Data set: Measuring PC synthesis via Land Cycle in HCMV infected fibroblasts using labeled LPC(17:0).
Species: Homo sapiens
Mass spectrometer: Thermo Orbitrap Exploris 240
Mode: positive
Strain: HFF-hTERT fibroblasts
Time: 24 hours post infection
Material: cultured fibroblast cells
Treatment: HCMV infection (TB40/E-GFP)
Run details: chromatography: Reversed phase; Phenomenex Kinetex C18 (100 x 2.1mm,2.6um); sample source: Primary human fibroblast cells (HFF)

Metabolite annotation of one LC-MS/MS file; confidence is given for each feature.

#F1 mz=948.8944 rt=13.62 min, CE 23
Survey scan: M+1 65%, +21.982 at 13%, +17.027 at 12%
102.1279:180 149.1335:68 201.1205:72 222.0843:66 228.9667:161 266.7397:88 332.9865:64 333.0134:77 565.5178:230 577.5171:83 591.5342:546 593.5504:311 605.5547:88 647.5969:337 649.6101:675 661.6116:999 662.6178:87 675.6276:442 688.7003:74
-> Composition C60H118NO6+; not identified further.
Fragment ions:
- 675.6276 C44H83O4+
- 661.6116 C43H81O4+
- 647.5969 C42H79O4+
- 593.5504 C38H73O4+
- 591.5342 C38H71O4+
- 565.5178 C36H69O4+

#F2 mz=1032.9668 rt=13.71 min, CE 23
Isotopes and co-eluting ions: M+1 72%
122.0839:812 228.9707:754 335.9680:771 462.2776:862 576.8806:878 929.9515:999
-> No confident match or formula.

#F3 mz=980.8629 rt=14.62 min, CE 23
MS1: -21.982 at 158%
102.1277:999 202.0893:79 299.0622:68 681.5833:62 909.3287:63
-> Composition C63H114NO6+; not identified further. Class: Glycerolipids.
Fragment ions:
- 681.5833 C45H77O4+

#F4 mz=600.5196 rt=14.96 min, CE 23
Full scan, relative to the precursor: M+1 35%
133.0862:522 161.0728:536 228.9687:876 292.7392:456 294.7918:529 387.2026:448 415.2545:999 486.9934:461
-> No annotation.

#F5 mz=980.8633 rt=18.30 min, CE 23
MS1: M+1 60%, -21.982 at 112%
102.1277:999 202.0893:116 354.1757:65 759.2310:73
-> Composition C63H114NO6+; not identified further. Class: Glycerolipids.
